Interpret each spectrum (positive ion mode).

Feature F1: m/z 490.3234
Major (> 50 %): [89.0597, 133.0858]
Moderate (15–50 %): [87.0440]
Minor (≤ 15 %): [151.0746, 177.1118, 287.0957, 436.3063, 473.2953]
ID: C21H48NO11+; most likely C21H44O11 as [M+NH4]+. No structure assigned. Class: Organooxygen compounds. (p = 0.99). Observed at 2.9 min.
Ranked candidates for C21H44O11 [M+NH4]+: COCCOCCOCCOCCOCCOCCOCCOCCOCCOCCO (0.30); OCCOCCOCCOCCOCCCOCCOCCOCCOCCOCCO (in silico) (0.03); CC(O)COCCOCCOCCOCCOCCOCCOCCOCCOCCO (0.03); none of these (0.64)
Peak assignments: 87.0440 = C4H7O2+; 89.0597 = C4H9O2+; 133.0858 = C6H13O3+; 177.1118 = C8H17O4+; 473.2953 = C21H45O11+ loss of NH3

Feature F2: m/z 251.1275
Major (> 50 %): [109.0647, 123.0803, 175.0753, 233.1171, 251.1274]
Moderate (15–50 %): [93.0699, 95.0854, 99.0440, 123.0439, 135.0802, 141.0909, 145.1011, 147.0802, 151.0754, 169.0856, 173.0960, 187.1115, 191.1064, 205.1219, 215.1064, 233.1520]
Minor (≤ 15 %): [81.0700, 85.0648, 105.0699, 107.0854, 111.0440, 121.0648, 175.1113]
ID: Ion formula C14H19O4+; adduct and structure open. (p = 1.00). Observed at 2.9 min.
Peak assignments: 81.0700 = C6H9+; 85.0648 = C5H9O+; 93.0699 = C7H9+; 95.0854 = C7H11+; 99.0440 = C5H7O2+; 105.0699 = C8H9+; 107.0854 = C8H11+; 109.0647 = C7H9O+; 111.0440 = C6H7O2+; 121.0648 = C8H9O+; 123.0439 = C7H7O2+; 141.0909 = C8H13O2+; 145.1011 = C11H13+; 147.0802 = C10H11O+; 151.0754 = C9H11O2+; 169.0856 = C9H13O3+ loss of C5H6O; 173.0960 = C12H13O+ loss of C2H6O3; 175.0753 = C11H11O2+ loss of C3H8O2; 175.1113 = C12H15O+ loss of C2H4O3; 187.1115 = C13H15O+ loss of CH2O2 + H2O; 191.1064 = C12H15O2+ loss of C2H4O2; 205.1219 = C13H17O2+ loss of CH2O2; 215.1064 = C14H15O2+ loss of 2 H2O; 233.1171 = C14H17O3+ loss of H2O; 251.1274 = C14H19O4+ precursor

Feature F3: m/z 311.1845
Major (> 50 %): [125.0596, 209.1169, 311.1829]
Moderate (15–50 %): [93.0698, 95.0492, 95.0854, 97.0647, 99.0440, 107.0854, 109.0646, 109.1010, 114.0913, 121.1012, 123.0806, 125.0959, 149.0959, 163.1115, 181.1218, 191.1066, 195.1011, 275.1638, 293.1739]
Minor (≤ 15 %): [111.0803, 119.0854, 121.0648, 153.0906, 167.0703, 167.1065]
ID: Ion formula C17H27O5+; adduct and structure open. This ion alone may not settle the call. (p = 0.97). Observed at 3.2 min.
Peak assignments: 93.0698 = C7H9+; 95.0492 = C6H7O+; 95.0854 = C7H11+; 97.0647 = C6H9O+; 99.0440 = C5H7O2+; 107.0854 = C8H11+; 109.0646 = C7H9O+; 109.1010 = C8H13+; 111.0803 = C7H11O+; 119.0854 = C9H11+; 121.0648 = C8H9O+; 125.0596 = C7H9O2+; 149.0959 = C10H13O+; 153.0906 = C9H13O2+; 163.1115 = C11H15O+; 167.0703 = C9H11O3+; 167.1065 = C10H15O2+; 181.1218 = C11H17O2+; 191.1066 = C12H15O2+; 195.1011 = C11H15O3+; 209.1169 = C12H17O3+; 275.1638 = C17H23O3+ loss of 2 H2O; 293.1739 = C17H25O4+ loss of H2O; 311.1829 = C17H27O5+ precursor

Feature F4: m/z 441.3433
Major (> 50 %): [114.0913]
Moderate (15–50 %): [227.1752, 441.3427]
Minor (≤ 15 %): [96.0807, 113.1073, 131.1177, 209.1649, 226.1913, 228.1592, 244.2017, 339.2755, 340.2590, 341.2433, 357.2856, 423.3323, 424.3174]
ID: Ion formula probably C23H45N4O4+. (p = 0.68). Observed at 3.2 min.
Peak assignments: 114.0913 = C6H12NO+; 131.1177 = C6H15N2O+; 209.1649 = C12H21N2O+; 226.1913 = C12H24N3O+; 227.1752 = C12H23N2O2+; 228.1592 = C12H22NO3+; 244.2017 = C12H26N3O2+; 339.2755 = C18H35N4O2+; 340.2590 = C18H34N3O3+; 341.2433 = C18H33N2O4+; 357.2856 = C18H37N4O3+ loss of C5H8O; 441.3427 = C23H45N4O4+ precursor

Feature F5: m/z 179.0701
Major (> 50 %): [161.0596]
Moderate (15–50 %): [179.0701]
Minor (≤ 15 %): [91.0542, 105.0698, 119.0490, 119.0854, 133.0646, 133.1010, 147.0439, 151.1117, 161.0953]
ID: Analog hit: 3,4-dihydroxyphenylglycol | OCC(O)c1ccc(O)c(O)c1 | [M+H-H2O]+ | delta +26.0157 | +C2H2. That gives C10H11O3+. The link is tentative. Observed at 3.2 min.
Peak assignments: 105.0698 = C8H9+ loss of C2H2O3; 119.0490 = C8H7O+ loss of C2H4O2; 133.0646 = C9H9O+ loss of CH2O2; 161.0596 = C10H9O2+ loss of H2O; 179.0701 = C10H11O3+ precursor

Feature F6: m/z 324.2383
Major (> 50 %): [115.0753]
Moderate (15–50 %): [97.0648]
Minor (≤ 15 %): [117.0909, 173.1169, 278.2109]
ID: C15H34NO6+; most likely C15H30O6 as [M+NH4]+. No structure assigned. (p = 0.96). Observed at 3.3 min.
Peak assignments: 97.0648 = C6H9O+; 115.0753 = C6H11O2+; 117.0909 = C6H13O2+

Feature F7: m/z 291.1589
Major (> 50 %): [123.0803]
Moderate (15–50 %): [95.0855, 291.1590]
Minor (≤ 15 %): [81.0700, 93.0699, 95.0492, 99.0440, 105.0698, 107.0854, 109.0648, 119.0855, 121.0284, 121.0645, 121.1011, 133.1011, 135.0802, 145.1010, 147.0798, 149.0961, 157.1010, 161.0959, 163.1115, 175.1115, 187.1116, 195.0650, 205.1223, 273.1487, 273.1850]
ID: Ion formula C17H23O4+; adduct and structure open. (p = 0.99). Observed at 3.5 min.
Peak assignments: 81.0700 = C6H9+; 93.0699 = C7H9+; 95.0492 = C6H7O+; 95.0855 = C7H11+; 99.0440 = C5H7O2+; 105.0698 = C8H9+; 107.0854 = C8H11+; 109.0648 = C7H9O+; 119.0855 = C9H11+; 121.0284 = C7H5O2+; 121.0645 = C8H9O+; 133.1011 = C10H13+; 145.1010 = C11H13+; 147.0798 = C10H11O+; 149.0961 = C10H13O+; 157.1010 = C12H13+; 163.1115 = C11H15O+; 175.1115 = C12H15O+; 187.1116 = C13H15O+; 195.0650 = C10H11O4+ loss of C7H12; 205.1223 = C13H17O2+ loss of C4H6O2; 273.1487 = C17H21O3+ loss of H2O; 291.1590 = C17H23O4+ precursor

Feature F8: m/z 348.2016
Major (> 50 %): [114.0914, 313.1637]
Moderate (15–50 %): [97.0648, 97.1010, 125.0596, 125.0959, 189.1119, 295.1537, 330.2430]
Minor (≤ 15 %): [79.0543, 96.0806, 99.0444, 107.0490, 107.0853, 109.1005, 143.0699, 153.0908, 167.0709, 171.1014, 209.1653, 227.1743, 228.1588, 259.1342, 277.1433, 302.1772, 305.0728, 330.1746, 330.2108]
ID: Ion formula C16H30NO7+; adduct and structure open. (p = 0.99). Observed at 3.6 min.
Peak assignments: 79.0543 = C6H7+; 97.0648 = C6H9O+; 97.1010 = C7H13+; 99.0444 = C5H7O2+; 107.0490 = C7H7O+; 107.0853 = C8H11+; 109.1005 = C8H13+; 125.0596 = C7H9O2+; 143.0699 = C7H11O3+; 153.0908 = C9H13O2+; 167.0709 = C9H11O3+; 171.1014 = C9H15O3+; 189.1119 = C9H17O4+; 228.1588 = C12H22NO3+; 277.1433 = C16H21O4+ loss of H9NO3; 295.1537 = C16H23O5+ loss of 2 H2O + NH3; 313.1637 = C16H25O6+ loss of H2O + NH3

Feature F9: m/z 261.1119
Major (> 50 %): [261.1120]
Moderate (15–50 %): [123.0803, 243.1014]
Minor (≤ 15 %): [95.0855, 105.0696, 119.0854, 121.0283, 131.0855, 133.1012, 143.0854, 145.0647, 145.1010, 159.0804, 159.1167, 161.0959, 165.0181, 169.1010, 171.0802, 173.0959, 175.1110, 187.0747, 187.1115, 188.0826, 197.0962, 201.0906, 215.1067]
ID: Ion formula C15H17O4+; adduct and structure open. (p = 1.00). Observed at 3.9 min.
Peak assignments: 95.0855 = C7H11+; 105.0696 = C8H9+; 119.0854 = C9H11+; 121.0283 = C7H5O2+; 145.1010 = C11H13+; 159.0804 = C11H11O+; 159.1167 = C12H15+; 161.0959 = C11H13O+; 165.0181 = C8H5O4+ loss of C7H12; 169.1010 = C13H13+ loss of C2H4O4; 171.0802 = C12H11O+ loss of C3H6O3; 173.0959 = C12H13O+ loss of C3H4O3; 187.0747 = C12H11O2+ loss of C3H6O2; 187.1115 = C13H15O+ loss of C2H2O3; 197.0962 = C14H13O+ loss of CH2O2 + H2O; 201.0906 = C13H13O2+ loss of C2H4O2; 215.1067 = C14H15O2+ loss of CH2O2; 243.1014 = C15H15O3+ loss of H2O; 261.1120 = C15H17O4+ precursor

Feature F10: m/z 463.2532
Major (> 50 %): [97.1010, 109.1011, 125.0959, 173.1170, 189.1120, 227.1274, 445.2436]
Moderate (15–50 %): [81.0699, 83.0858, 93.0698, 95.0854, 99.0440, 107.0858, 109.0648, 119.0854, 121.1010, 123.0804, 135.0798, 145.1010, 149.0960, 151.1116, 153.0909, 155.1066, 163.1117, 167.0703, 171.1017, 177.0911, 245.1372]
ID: Ion formula probably C22H39O10+. This ion alone may not settle the call. (p = 0.55). Observed at 4.1 min.
Peak assignments: 81.0699 = C6H9+; 83.0858 = C6H11+; 93.0698 = C7H9+; 95.0854 = C7H11+; 97.1010 = C7H13+; 99.0440 = C5H7O2+; 107.0858 = C8H11+; 109.0648 = C7H9O+; 109.1011 = C8H13+; 119.0854 = C9H11+; 145.1010 = C11H13+; 149.0960 = C10H13O+; 151.1116 = C10H15O+; 153.0909 = C9H13O2+; 155.1066 = C9H15O2+; 163.1117 = C11H15O+; 167.0703 = C9H11O3+; 171.1017 = C9H15O3+; 173.1170 = C9H17O3+; 177.0911 = C11H13O2+; 189.1120 = C9H17O4+; 227.1274 = C12H19O4+; 245.1372 = C12H21O5+; 445.2436 = C22H37O9+ loss of H2O

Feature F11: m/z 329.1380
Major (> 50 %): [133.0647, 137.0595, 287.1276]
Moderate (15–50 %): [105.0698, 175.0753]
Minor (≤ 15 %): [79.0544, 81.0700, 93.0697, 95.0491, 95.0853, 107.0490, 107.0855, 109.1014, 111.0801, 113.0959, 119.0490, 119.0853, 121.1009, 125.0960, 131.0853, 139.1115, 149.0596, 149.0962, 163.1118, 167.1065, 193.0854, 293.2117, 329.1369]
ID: Ion formula C19H21O5+; adduct and structure open. Class: Organooxygen compounds. (p = 1.00). Observed at 4.2 min.
Peak assignments: 79.0544 = C6H7+; 81.0700 = C6H9+; 93.0697 = C7H9+; 95.0491 = C6H7O+; 95.0853 = C7H11+; 105.0698 = C8H9+; 107.0490 = C7H7O+; 107.0855 = C8H11+; 109.1014 = C8H13+; 111.0801 = C7H11O+; 113.0959 = C7H13O+; 119.0490 = C8H7O+; 119.0853 = C9H11+; 131.0853 = C10H11+; 133.0647 = C9H9O+; 137.0595 = C8H9O2+; 139.1115 = C9H15O+; 149.0596 = C9H9O2+; 149.0962 = C10H13O+; 163.1118 = C11H15O+; 167.1065 = C10H15O2+; 175.0753 = C11H11O2+; 193.0854 = C11H13O3+; 287.1276 = C17H19O4+ loss of C2H2O; 329.1369 = C19H21O5+ precursor

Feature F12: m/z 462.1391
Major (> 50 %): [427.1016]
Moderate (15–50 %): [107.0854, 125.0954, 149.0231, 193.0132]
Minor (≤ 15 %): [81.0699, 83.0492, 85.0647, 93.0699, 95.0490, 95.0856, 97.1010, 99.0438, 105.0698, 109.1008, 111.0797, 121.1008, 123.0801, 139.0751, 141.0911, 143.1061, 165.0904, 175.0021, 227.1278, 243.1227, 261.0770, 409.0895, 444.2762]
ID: C22H24NO10+; most likely C22H20O10 as [M+NH4]+. No structure assigned. (p = 0.96). Observed at 4.3 min.
Peak assignments: 81.0699 = C6H9+; 83.0492 = C5H7O+; 85.0647 = C5H9O+; 93.0699 = C7H9+; 95.0490 = C6H7O+; 95.0856 = C7H11+; 97.1010 = C7H13+; 99.0438 = C5H7O2+; 105.0698 = C8H9+; 107.0854 = C8H11+; 109.1008 = C8H13+; 111.0797 = C7H11O+; 139.0751 = C8H11O2+; 141.0911 = C8H13O2+; 143.1061 = C8H15O2+; 149.0231 = C8H5O3+; 165.0904 = C10H13O2+; 193.0132 = C9H5O5+; 227.1278 = C12H19O4+; 243.1227 = C12H19O5+; 261.0770 = C14H13O5+; 409.0895 = C22H17O8+ loss of 2 H2O + NH3; 427.1016 = C22H19O9+ loss of H2O + NH3

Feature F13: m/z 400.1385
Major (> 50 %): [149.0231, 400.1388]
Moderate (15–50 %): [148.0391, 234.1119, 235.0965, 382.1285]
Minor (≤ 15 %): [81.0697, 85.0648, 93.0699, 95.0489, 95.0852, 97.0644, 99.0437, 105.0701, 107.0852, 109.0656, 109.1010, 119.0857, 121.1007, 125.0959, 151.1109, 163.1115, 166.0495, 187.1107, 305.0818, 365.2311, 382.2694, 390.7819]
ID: C21H22NO7+; most likely C21H21NO7 as [M+H]+. No structure assigned. (p = 0.83). Observed at 4.4 min.
Peak assignments: 81.0697 = C6H9+; 85.0648 = C5H9O+; 93.0699 = C7H9+; 95.0489 = C6H7O+; 95.0852 = C7H11+; 97.0644 = C6H9O+; 99.0437 = C5H7O2+; 105.0701 = C8H9+; 107.0852 = C8H11+; 109.0656 = C7H9O+; 109.1010 = C8H13+; 119.0857 = C9H11+; 148.0391 = C8H6NO2+; 149.0231 = C8H5O3+; 151.1109 = C10H15O+; 163.1115 = C11H15O+; 166.0495 = C8H8NO3+; 187.1107 = C13H15O+; 234.1119 = C13H16NO3+; 235.0965 = C13H15O4+; 305.0818 = C19H13O4+ loss of C2H9NO3; 382.1285 = C21H20NO6+ loss of H2O; 400.1388 = C21H22NO7+ precursor

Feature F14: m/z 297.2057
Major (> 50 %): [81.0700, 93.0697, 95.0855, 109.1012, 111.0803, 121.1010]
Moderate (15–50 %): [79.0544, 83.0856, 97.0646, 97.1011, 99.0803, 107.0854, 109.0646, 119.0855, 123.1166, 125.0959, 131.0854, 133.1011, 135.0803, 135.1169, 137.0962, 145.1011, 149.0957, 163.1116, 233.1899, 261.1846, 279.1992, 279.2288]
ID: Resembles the [M+H-H2O]+ spectrum of FA 18:2;O3 (m/z 311.2217); the precursor differs by -CH2. Ion formula C17H29O4+. The scaffold is a hypothesis. Observed at 5.0 min.
Peak assignments: 79.0544 = C6H7+; 81.0700 = C6H9+; 83.0856 = C6H11+; 93.0697 = C7H9+; 95.0855 = C7H11+; 97.0646 = C6H9O+; 97.1011 = C7H13+; 107.0854 = C8H11+; 109.0646 = C7H9O+; 109.1012 = C8H13+; 111.0803 = C7H11O+; 119.0855 = C9H11+; 123.1166 = C9H15+; 131.0854 = C10H11+; 133.1011 = C10H13+; 135.1169 = C10H15+; 137.0962 = C9H13O+; 145.1011 = C11H13+; 149.0957 = C10H13O+; 163.1116 = C11H15O+; 261.1846 = C17H25O2+ loss of 2 H2O

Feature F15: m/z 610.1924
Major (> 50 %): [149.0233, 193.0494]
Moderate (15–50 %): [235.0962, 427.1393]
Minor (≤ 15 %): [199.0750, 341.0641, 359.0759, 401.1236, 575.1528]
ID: C31H32NO12+; most likely C31H28O12 as [M+NH4]+. No structure assigned. Class: Carboxylic acids and derivatives. (p = 0.94). Observed at 5.5 min.
Peak assignments: 149.0233 = C8H5O3+; 193.0494 = C10H9O4+; 235.0962 = C13H15O4+; 341.0641 = C18H13O7+; 359.0759 = C18H15O8+; 401.1236 = C21H21O8+; 427.1393 = C23H23O8+; 575.1528 = C31H27O11+ loss of H2O + NH3

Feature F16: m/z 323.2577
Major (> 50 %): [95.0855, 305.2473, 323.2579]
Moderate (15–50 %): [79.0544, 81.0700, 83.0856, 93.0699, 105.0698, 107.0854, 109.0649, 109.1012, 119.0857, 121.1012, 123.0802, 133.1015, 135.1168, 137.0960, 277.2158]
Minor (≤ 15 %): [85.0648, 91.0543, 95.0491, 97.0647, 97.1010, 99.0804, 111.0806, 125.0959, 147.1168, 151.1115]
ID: C20H35O3+; most likely C20H34O3 as [M+H]+. No structure assigned. (p = 0.84). Observed at 6.1 min.
Ranked candidates for C20H34O3 [M+H]+: CCCc1oc(CCCCCCCCCCC(=O)O)c(C)c1C (0.24); none of these (0.76)
Peak assignments: 79.0544 = C6H7+; 81.0700 = C6H9+; 83.0856 = C6H11+; 85.0648 = C5H9O+; 91.0543 = C7H7+; 93.0699 = C7H9+; 95.0491 = C6H7O+; 95.0855 = C7H11+; 97.0647 = C6H9O+; 97.1010 = C7H13+; 99.0804 = C6H11O+; 105.0698 = C8H9+; 107.0854 = C8H11+; 109.0649 = C7H9O+; 109.1012 = C8H13+; 111.0806 = C7H11O+; 119.0857 = C9H11+; 133.1015 = C10H13+; 135.1168 = C10H15+; 137.0960 = C9H13O+; 147.1168 = C11H15+; 151.1115 = C10H15O+; 277.2158 = C18H29O2+ loss of C2H6O; 305.2473 = C20H33O2+ loss of H2O; 323.2579 = C20H35O3+ precursor

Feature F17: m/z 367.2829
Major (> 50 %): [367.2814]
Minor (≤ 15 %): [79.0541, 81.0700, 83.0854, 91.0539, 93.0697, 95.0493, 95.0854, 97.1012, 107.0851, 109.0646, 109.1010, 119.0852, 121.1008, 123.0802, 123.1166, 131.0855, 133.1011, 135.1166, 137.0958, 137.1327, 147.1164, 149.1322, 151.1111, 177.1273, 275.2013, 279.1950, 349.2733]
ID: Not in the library, but it fragments like FA 20:2 offset by +58.0055 = +C2H2O2. Likely C22H38O4, observed as [M+H]+. Treat the relationship as a lead only. Observed at 6.5 min.
Peak assignments: 79.0541 = C6H7+; 81.0700 = C6H9+; 83.0854 = C6H11+; 91.0539 = C7H7+; 93.0697 = C7H9+; 95.0854 = C7H11+; 97.1012 = C7H13+; 107.0851 = C8H11+; 109.0646 = C7H9O+; 109.1010 = C8H13+; 119.0852 = C9H11+; 123.1166 = C9H15+; 133.1011 = C10H13+; 135.1166 = C10H15+; 137.0958 = C9H13O+; 137.1327 = C10H17+; 147.1164 = C11H15+; 149.1322 = C11H17+; 151.1111 = C10H15O+; 349.2733 = C22H37O3+ loss of H2O; 367.2814 = C22H39O4+ precursor

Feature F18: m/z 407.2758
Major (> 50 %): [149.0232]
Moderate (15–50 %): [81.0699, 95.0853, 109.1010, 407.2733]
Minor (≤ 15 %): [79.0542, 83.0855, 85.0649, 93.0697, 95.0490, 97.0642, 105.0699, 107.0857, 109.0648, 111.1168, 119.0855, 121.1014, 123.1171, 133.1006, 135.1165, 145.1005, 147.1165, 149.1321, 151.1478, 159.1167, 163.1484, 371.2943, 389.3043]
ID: C24H39O5+; most likely C24H38O5 as [M+H]+. No structure assigned. (p = 0.93). Observed at 6.9 min.
Peak assignments: 81.0699 = C6H9+; 83.0855 = C6H11+; 85.0649 = C5H9O+; 93.0697 = C7H9+; 95.0490 = C6H7O+; 95.0853 = C7H11+; 97.0642 = C6H9O+; 105.0699 = C8H9+; 107.0857 = C8H11+; 109.0648 = C7H9O+; 109.1010 = C8H13+; 111.1168 = C8H15+; 119.0855 = C9H11+; 123.1171 = C9H15+; 133.1006 = C10H13+; 135.1165 = C10H15+; 145.1005 = C11H13+; 147.1165 = C11H15+; 149.0232 = C8H5O3+; 149.1321 = C11H17+; 151.1478 = C11H19+; 159.1167 = C12H15+; 163.1484 = C12H19+

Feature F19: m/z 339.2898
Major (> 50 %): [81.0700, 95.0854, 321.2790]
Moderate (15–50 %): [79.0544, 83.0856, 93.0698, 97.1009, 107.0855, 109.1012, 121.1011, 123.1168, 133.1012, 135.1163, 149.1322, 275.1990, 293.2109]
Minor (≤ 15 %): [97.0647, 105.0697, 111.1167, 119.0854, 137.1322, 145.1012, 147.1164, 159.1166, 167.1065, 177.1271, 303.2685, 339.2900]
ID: Level 3: related to FA 20:2, with +CH2O (+30.0106 Da). So [M+H]+ of C21H38O3. The formula is firmer than the structure. Observed at 7.0 min.
Peak assignments: 79.0544 = C6H7+; 81.0700 = C6H9+; 83.0856 = C6H11+; 93.0698 = C7H9+; 95.0854 = C7H11+; 97.0647 = C6H9O+; 97.1009 = C7H13+; 105.0697 = C8H9+; 107.0855 = C8H11+; 109.1012 = C8H13+; 111.1167 = C8H15+; 119.0854 = C9H11+; 123.1168 = C9H15+; 133.1012 = C10H13+; 135.1163 = C10H15+; 137.1322 = C10H17+; 147.1164 = C11H15+; 149.1322 = C11H17+; 167.1065 = C10H15O2+; 177.1271 = C12H17O+; 303.2685 = C21H35O+ loss of 2 H2O; 321.2790 = C21H37O2+ loss of H2O; 339.2900 = C21H39O3+ precursor

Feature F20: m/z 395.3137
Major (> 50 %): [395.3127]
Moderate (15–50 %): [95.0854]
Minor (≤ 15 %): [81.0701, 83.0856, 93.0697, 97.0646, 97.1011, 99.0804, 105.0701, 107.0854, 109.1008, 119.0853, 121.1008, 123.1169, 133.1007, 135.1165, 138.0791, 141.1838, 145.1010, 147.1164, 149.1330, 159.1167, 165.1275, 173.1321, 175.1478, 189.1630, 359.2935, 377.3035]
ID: Ion formula C24H43O4+; adduct and structure open. (p = 0.95). Observed at 7.1 min.
Peak assignments: 81.0701 = C6H9+; 83.0856 = C6H11+; 93.0697 = C7H9+; 95.0854 = C7H11+; 97.0646 = C6H9O+; 97.1011 = C7H13+; 99.0804 = C6H11O+; 105.0701 = C8H9+; 107.0854 = C8H11+; 109.1008 = C8H13+; 119.0853 = C9H11+; 123.1169 = C9H15+; 133.1007 = C10H13+; 135.1165 = C10H15+; 145.1010 = C11H13+; 147.1164 = C11H15+; 149.1330 = C11H17+; 159.1167 = C12H15+; 165.1275 = C11H17O+; 173.1321 = C13H17+; 175.1478 = C13H19+; 189.1630 = C14H21+; 359.2935 = C24H39O2+ loss of 2 H2O; 377.3035 = C24H41O3+ loss of H2O; 395.3127 = C24H43O4+ precursor

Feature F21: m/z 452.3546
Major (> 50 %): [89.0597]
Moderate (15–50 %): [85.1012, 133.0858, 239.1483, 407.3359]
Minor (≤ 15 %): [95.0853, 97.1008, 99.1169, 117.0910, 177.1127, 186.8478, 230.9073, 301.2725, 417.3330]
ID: C23H50NO7+; most likely C23H46O7 as [M+NH4]+. No structure assigned. Class: Carboxylic acids and derivatives. (p = 0.92). Observed at 7.2 min.
Ranked candidates for C23H46O7 [M+NH4]+: C=CCCCCCCCCCOCCOCCOCCOCCOCCOCCO (0.08); CCCCCCCCCCCCOCCOCCOCCOCCOCCOC=O (in silico) (0.08); none of these (0.84)
Peak assignments: 85.1012 = C6H13+; 89.0597 = C4H9O2+; 95.0853 = C7H11+; 97.1008 = C7H13+; 99.1169 = C7H15+; 117.0910 = C6H13O2+; 133.0858 = C6H13O3+; 177.1127 = C8H17O4+; 239.1483 = C10H23O6+; 301.2725 = C18H37O3+; 407.3359 = C22H47O6+ loss of CH3NO

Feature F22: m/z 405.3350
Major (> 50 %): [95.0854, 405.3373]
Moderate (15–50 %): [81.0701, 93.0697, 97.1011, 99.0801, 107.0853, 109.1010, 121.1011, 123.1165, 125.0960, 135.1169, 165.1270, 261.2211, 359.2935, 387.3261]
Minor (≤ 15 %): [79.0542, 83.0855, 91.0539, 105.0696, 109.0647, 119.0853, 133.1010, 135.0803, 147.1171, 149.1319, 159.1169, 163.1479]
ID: Ion C26H45O3+; neutral C26H44O3, RDBE 5; structure open. Observed at 7.5 min.
Peak assignments: 79.0542 = C6H7+; 81.0701 = C6H9+; 83.0855 = C6H11+; 91.0539 = C7H7+; 93.0697 = C7H9+; 95.0854 = C7H11+; 97.1011 = C7H13+; 99.0801 = C6H11O+; 105.0696 = C8H9+; 107.0853 = C8H11+; 109.0647 = C7H9O+; 109.1010 = C8H13+; 119.0853 = C9H11+; 123.1165 = C9H15+; 133.1010 = C10H13+; 135.1169 = C10H15+; 147.1171 = C11H15+; 149.1319 = C11H17+; 159.1169 = C12H15+; 163.1479 = C12H19+; 165.1270 = C11H17O+; 261.2211 = C18H29O+; 359.2935 = C24H39O2+ loss of C2H6O; 387.3261 = C26H43O2+ loss of H2O; 405.3373 = C26H45O3+ precursor

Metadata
Source given for the study: Homo sapiens
Instrument: Q Exactive
Preparation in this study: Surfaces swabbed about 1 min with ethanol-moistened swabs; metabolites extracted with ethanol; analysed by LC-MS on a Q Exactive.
Material: surface swab
Setting: house
Extract: ethanol
Dataset: Homechem LCMS data
